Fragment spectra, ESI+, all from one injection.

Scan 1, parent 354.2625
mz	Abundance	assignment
95.050	0.075	C6H7O+
107.086	0.099	C8H11+
108.083	0.099
117.075	0.125
119.084	0.095
123.119	0.083
126.061	0.109
136.119	0.149
137.095	0.167
147.080	0.075	C10H11O+
164.107	0.082	C10H14NO+
165.091	0.379	C10H13O2+
178.142	0.083
182.118	0.530	C10H16NO2+
183.030	0.080
183.098	0.153
196.112	0.099
200.128	1.000	C10H18NO3+
201.133	0.110
206.122	0.104
224.133	0.106
242.124	0.124
275.168	0.091
294.239	0.262
302.129	0.083
312.248	0.385
313.260	0.136
326.150	0.114
Annotation: Ion formula C20H36NO4+; adduct and structure open. Retention 368 s.

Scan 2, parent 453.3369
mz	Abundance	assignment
105.070	0.183	C8H9+
107.084	0.234
119.086	0.241	C9H11+
121.103	0.196
123.115	0.162
133.100	0.333	C10H13+
135.116	0.155	C10H15+
145.100	0.199	C11H13+
147.117	0.148	C11H15+
149.133	0.127	C11H17+
159.117	0.472	C12H15+
160.120	0.106
161.131	0.186
163.150	0.133
173.131	0.263
175.147	0.296	C13H19+
187.146	0.491
189.162	0.495
191.181	0.152
201.164	1.000	C15H21+
202.165	0.113
203.180	0.150	C15H23+
213.164	0.304	C16H21+
215.178	0.356	C16H23+
217.196	0.131	C16H25+
219.174	0.479	C15H23O+
255.207	0.104
407.333	0.259	C29H43O+ loss of CH2O2
Annotation: Ion formula C30H45O3+; adduct and structure open. Class: Prenol lipids. Retention 312 s.

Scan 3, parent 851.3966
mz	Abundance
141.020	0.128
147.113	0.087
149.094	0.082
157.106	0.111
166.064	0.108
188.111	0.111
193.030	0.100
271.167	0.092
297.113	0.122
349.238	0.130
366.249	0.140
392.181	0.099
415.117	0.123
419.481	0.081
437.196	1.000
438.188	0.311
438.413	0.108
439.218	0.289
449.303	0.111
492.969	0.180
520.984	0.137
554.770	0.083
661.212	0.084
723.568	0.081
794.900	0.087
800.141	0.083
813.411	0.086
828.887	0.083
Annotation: No annotation. Retention 326 s.

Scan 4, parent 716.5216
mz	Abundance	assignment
95.090	0.067
98.989	0.059
109.098	0.127
121.100	0.094	C9H13+
143.088	0.058
147.116	0.076	C11H15+
193.153	0.084
262.255	0.300	C18H32N+
263.255	0.116
264.269	0.099	C18H34N+
272.265	0.058
282.276	0.152
306.273	0.066
337.272	0.053	C21H37O3+
365.256	0.064
376.216	0.049
379.239	0.053	C22H36O3P+
470.347	0.053
516.483	0.084
518.515	0.054
536.501	0.441	C34H66NO3+
537.514	0.077
549.415	0.059
549.456	0.053
575.501	1.000	C37H67O4+
576.504	0.421
577.502	0.101
714.502	0.057
Annotation: Lipid: PE 34:2 (C39H74NO8P, [M+H]+). Retention 524 s.

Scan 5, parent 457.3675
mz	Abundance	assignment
95.087	0.179
107.086	0.196	C8H11+
109.101	0.228	C8H13+
119.085	0.138	C9H11+
121.103	0.239
133.100	0.233	C10H13+
135.115	0.229
147.116	0.257	C11H15+
149.132	0.201	C11H17+
161.132	0.156	C12H17+
163.148	0.788	C12H19+
164.155	0.120
175.147	0.298	C13H19+
177.163	0.365	C13H21+
179.144	0.237	C12H19O+
187.149	0.184	C14H19+
189.162	0.366
190.169	0.123
191.179	0.427	C14H23+
203.180	0.771	C15H23+
204.184	0.123
215.178	0.151	C16H23+
217.195	0.135	C16H25+
231.209	0.344
297.260	0.207
393.349	0.191	C29H45+ loss of CH2O2 + H2O
411.361	1.000	C29H47O+ loss of CH2O2
412.364	0.343
Annotation: C30H49O3+; most likely C30H48O3 as [M+H]+. No structure assigned. Retention 435 s.
Candidates for C30H48O3 [M+H]+, with the chance of each: Oleanolic acid, CC1(C)CCC2(C(=O)O)CCC3(C)C(=CCC4C5(C)CCC(O)C(C)(C)C5CCC43C)C2C1 (0.30); Ursolic acid, CC1CCC2(C(=O)O)CCC3(C)C(=CCC4C5(C)CCC(O)C(C)(C)C5CCC43C)C2C1C (0.15); CC(C)=C1CCC2(C(=O)O)CCC3(C)C(CCC4C5(C)CCC(O)C(C)(C)C5CCC43C)C12 (0.08); 28-oxoallobetulin, CC1(C)CCC23CCC4(C)C(CCC5C6(C)CCC(O)C(C)(C)C6CCC54C)C2C1OC3=O (0.04); Maprounic acid, CC1(C)CCC2(C(=O)O)CC=C3C(C)(CCC4C3(C)CCC3C(C)(C)C(O)CCC43C)C2C1 (0.03); not listed (0.40)

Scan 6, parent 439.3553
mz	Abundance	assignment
95.084	0.208
131.082	0.138
133.103	0.247
135.117	0.185	C10H15+
145.101	0.151	C11H13+
147.119	0.219
159.116	0.242	C12H15+
161.129	0.189
174.139	0.141
175.148	0.339	C13H19+
187.148	0.149	C14H19+
189.165	0.432	C14H21+
190.168	0.147
199.147	0.151	C15H19+
201.166	0.264
203.181	1.000	C15H23+
204.187	0.169	C15H24+•
205.198	0.196
217.193	0.137
229.199	0.201
235.171	0.350	C15H23O2+
241.199	0.245
247.168	0.161	C16H23O2+
255.209	0.164	C19H27+
283.244	0.193	C21H31+
297.268	0.148
343.261	0.187	C23H35O2+ loss of C7H12
437.356	0.265
Annotation: Ion formula C30H47O2+; adduct and structure open. Retention 425 s.

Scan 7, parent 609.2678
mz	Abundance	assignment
109.032	0.042	C6H4FN+•
133.103	0.032	C7H14FO+
150.134	0.037
160.124	0.041	C7H15FN3+
193.104	0.034
292.279	0.033
328.274	0.032
415.254	0.032
428.328	0.032
462.228	0.034
462.281	0.038	C26H33FN7+
499.280	0.038
509.247	0.061	C26H33N6O5+
517.235	0.034
520.210	0.034	C26H27FN7O4+ loss of C2H7N3O
521.270	0.035	C25H33N10O3+ loss of C3HFO2
531.242	0.113	C26H28FN10O2+ loss of C2H6O3
532.240	0.054
533.261	0.036
549.243	0.137	C26H31N9O5+•
551.258	0.034	C26H33N9O5+•
579.279	0.038
579.368	0.063
591.255	0.042	C28H32FN10O4+ loss of H2O
591.362	0.033
592.264	0.065	C28H33FN10O4+•
607.239	0.035
609.265	1.000	C28H34FN10O5+ (precursor)
Annotation: Formula only (level 4): C28H33FN10O5, [M+H]+. Retention 411 s.

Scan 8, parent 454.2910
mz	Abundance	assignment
95.083	0.236
105.071	0.305	C8H9+
111.078	0.145
119.085	0.359	C9H11+
128.066	0.143
133.098	0.353
145.096	0.184
147.116	0.168	C11H15+
157.100	0.201	C12H13+
163.142	0.236
175.147	0.311
187.144	0.407
189.131	0.149
189.158	0.493
191.179	0.165	C14H23+
199.147	0.206
201.157	0.225
203.141	0.222
205.151	0.147
227.179	0.220	C17H23+
239.173	0.216
259.166	0.191
282.272	0.260
289.175	0.158
309.190	0.169
313.273	1.000	C19H37O3+
314.269	0.279	C18H36NO3+
407.351	0.171
Annotation: Lipid: LPE 16:0 (C21H44NO7P, [M+H]+). Retention 360 s.

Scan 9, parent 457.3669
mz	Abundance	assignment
95.085	0.345	C7H11+
107.087	0.256
109.099	0.219
119.087	0.335	C9H11+
121.103	0.183
123.113	0.204
133.100	0.281	C10H13+
135.118	0.251	C10H15+
147.117	0.254	C11H15+
149.134	0.208	C11H17+
159.120	0.184
163.149	0.990	C12H19+
164.152	0.173
175.146	0.217
177.164	0.263	C13H21+
187.149	0.424	C14H19+
189.164	0.981	C14H21+
190.165	0.175
191.179	0.719	C14H23+
203.181	0.787	C15H23+
217.199	0.451
229.194	0.163	C17H25+
231.210	0.443	C17H27+
259.240	0.156
297.258	0.239	C22H33+
393.361	0.175
411.360	1.000	C29H47O+ loss of CH2O2
412.366	0.221
Annotation: C30H49O3+; most likely C30H48O3 as [M+H]+. No structure assigned. Retention 350 s.
Candidates for C30H48O3 [M+H]+, with the chance of each: Oleanolic acid, CC1(C)CCC2(C(=O)O)CCC3(C)C(=CCC4C5(C)CCC(O)C(C)(C)C5CCC43C)C2C1 (0.30); Ursolic acid, CC1CCC2(C(=O)O)CCC3(C)C(=CCC4C5(C)CCC(O)C(C)(C)C5CCC43C)C2C1C (0.15); CC(C)=C1CCC2(C(=O)O)CCC3(C)C(CCC4C5(C)CCC(O)C(C)(C)C5CCC43C)C12 (0.08); 28-oxoallobetulin, CC1(C)CCC23CCC4(C)C(CCC5C6(C)CCC(O)C(C)(C)C6CCC54C)C2C1OC3=O (0.04); Maprounic acid, CC1(C)CCC2(C(=O)O)CC=C3C(C)(CCC4C3(C)CCC3C(C)(C)C(O)CCC43C)C2C1 (0.03); not listed (0.40)

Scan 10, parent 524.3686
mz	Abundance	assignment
104.107	0.207	C5H14NO+
105.110	0.158
135.115	0.100
140.000	0.108
145.103	0.105
163.152	0.092
167.095	0.098
168.129	0.090
173.134	0.116	C13H17+
184.072	1.000	C5H15NO4P+
185.063	0.096
199.069	0.108
211.130	0.104
228.126	0.112
235.103	0.085
257.185	0.087
263.174	0.115
271.246	0.084
277.137	0.090
303.240	0.097
367.225	0.079	C17H36O6P+
382.206	0.087
409.162	0.116
482.199	0.102
483.377	0.128
492.339	0.102
493.328	0.099	C25H50O7P+ loss of CH5N
505.315	0.102
Annotation: Level 3: LPC 18:0 | C26H54NO7P | [M+H]+. Retention 396 s.

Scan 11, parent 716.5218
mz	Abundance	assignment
107.084	0.026
109.098	0.050
123.117	0.066	C9H15+
125.130	0.026
149.132	0.062	C11H17+
165.159	0.028
176.116	0.028
189.163	0.027
201.167	0.031
239.241	0.046
240.239	0.030
245.227	0.052	C18H29+
263.238	0.065	C18H31O+
264.241	0.034
282.279	0.068	C18H36NO+
306.279	0.068	C20H36NO+
307.281	0.034
314.285	0.038
334.168	0.031
337.280	0.034
534.495	0.029
575.413	0.027
575.502	1.000	C37H67O4+
576.507	0.481
577.513	0.151
589.339	0.028
658.432	0.038
678.636	0.028
Annotation: PE 34:2, C39H74NO8P, [M+H]+; phosphatidylethanolamine by its class-specific fragments. Retention 467 s.

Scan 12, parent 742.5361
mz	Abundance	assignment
120.965	0.064
125.093	0.060
133.098	0.068
135.118	0.103
156.104	0.075
187.149	0.060	C14H19+
195.000	0.178
215.133	0.054
247.239	0.054
263.238	0.082	C18H31O+
265.245	0.068
290.245	0.078
306.280	0.195	C20H36NO+
307.278	0.052
349.233	0.068
392.313	0.076
410.328	0.065	C24H44NO4+
575.491	0.072
599.511	0.118
600.506	0.085
601.517	1.000	C39H69O4+
602.524	0.626	C35H73NO4P+
603.538	0.361	C39H71O4+
604.533	0.069	C38H70NO4+
632.377	0.071
686.474	0.055	C37H69NO8P+ loss of C4H8
695.476	0.052
714.440	0.053
Annotation: Fragments are those of a phosphatidylethanolamine. Mass fits PE 36:3, C41H76NO8P, as [M+H]+. Retention 484 s.

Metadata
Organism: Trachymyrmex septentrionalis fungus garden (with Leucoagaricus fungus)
MS platform: maXis
Run details: material: fungus garden; latitude and longitude as deposited: 34.41 N, 78.98 W; method: UPLC C18 reversed phase, maXis Q-TOF, ESI positive; setting: North Carolina (colony collection site); health: healthy; extract: dichloromethane-methanol 2:1
Study: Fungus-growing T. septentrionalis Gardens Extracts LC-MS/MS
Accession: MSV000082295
